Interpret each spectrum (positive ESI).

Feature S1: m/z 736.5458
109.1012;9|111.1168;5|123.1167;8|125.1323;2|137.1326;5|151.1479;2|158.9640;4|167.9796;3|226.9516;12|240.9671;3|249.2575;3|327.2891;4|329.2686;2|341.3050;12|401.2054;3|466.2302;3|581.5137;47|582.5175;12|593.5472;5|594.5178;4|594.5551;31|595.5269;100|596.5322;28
Ion formula C39H79NO9P+; adduct and structure open. Class: Glycerophospholipids. Retention time: 10.8 min.
Peaks: 595.5269 = C37H71O5+; 593.5472 = C38H73O4+; 581.5137 = C36H69O5+; 341.3050 = C21H41O3+; 327.2891 = C20H39O3+; 137.1326 = C10H17+; 123.1167 = C9H15+; 111.1168 = C8H15+; 109.1012 = C8H13+

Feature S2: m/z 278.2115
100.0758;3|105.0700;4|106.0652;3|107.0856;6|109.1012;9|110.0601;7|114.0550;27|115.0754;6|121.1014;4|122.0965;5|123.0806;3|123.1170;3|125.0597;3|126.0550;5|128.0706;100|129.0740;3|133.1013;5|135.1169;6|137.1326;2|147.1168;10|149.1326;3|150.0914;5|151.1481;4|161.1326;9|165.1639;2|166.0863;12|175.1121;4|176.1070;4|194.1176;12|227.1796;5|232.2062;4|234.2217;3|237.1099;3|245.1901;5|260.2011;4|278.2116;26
Ion formula C17H28NO2+; adduct and structure open. Retention time: 7.2 min.
Peaks: 278.2116 = C17H28NO2+ precursor; 260.2011 = C17H26NO+ loss of H2O; 232.2062 = C16H26N+ loss of CH2O2; 194.1176 = C11H16NO2+ loss of C6H12; 166.0863 = C9H12NO2+; 161.1326 = C12H17+; 150.0914 = C9H12NO+; 147.1168 = C11H15+; 135.1169 = C10H15+; 133.1013 = C10H13+; 128.0706 = C6H10NO2+; 126.0550 = C6H8NO2+; 122.0965 = C8H12N+; 115.0754 = C6H11O2+; 114.0550 = C5H8NO2+; 110.0601 = C6H8NO+; 109.1012 = C8H13+; 107.0856 = C8H11+

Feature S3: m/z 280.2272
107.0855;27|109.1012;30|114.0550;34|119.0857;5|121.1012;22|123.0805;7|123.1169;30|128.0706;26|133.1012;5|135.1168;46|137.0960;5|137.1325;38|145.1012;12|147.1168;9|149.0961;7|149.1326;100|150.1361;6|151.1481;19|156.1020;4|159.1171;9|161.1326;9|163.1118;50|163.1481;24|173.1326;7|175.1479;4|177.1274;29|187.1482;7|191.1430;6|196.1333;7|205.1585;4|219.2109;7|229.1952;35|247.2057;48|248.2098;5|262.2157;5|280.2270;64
Ion formula C17H30NO2+; adduct and structure open. Retention time: 7.4 min.
Peaks: 280.2270 = C17H30NO2+ precursor; 262.2157 = C17H28NO+ loss of H2O; 219.2109 = C16H27+ loss of CH3NO2; 196.1333 = C11H18NO2+ loss of C6H12; 191.1430 = C13H19O+ loss of C4H11NO; 187.1482 = C14H19+ loss of C3H11NO2; 177.1274 = C12H17O+; 163.1481 = C12H19+; 163.1118 = C11H15O+; 161.1326 = C12H17+; 151.1481 = C11H19+; 149.1326 = C11H17+; 149.0961 = C10H13O+; 147.1168 = C11H15+; 145.1012 = C11H13+; 137.1325 = C10H17+; 137.0960 = C9H13O+; 135.1168 = C10H15+; 133.1012 = C10H13+; 128.0706 = C6H10NO2+; 123.1169 = C9H15+; 123.0805 = C8H11O+; 121.1012 = C9H13+; 119.0857 = C9H11+; 114.0550 = C5H8NO2+; 109.1012 = C8H13+; 107.0855 = C8H11+

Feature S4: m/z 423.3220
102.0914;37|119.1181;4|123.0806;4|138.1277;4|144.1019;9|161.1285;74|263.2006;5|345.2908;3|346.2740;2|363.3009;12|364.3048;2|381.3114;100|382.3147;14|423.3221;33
Ion formula probably C24H43N2O4+. Retention time: 7.4 min.
Peaks: 423.3221 = C24H43N2O4+ precursor; 381.3114 = C22H41N2O3+ loss of C2H2O; 363.3009 = C22H39N2O2+ loss of C2H4O2; 263.2006 = C17H27O2+; 161.1285 = C7H17N2O2+; 144.1019 = C7H14NO2+; 138.1277 = C9H16N+; 119.1181 = C5H15N2O+; 102.0914 = C5H12NO+

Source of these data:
Sample origin: Streptomyces sp.
MS platform: Q Exactive
Study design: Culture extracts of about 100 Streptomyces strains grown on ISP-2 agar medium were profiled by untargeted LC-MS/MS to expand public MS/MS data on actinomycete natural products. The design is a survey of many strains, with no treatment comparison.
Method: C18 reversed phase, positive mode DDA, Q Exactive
Time: 14 days
Extract: methanol
Medium: ISP-2 agar
Material: culture extract
Dataset: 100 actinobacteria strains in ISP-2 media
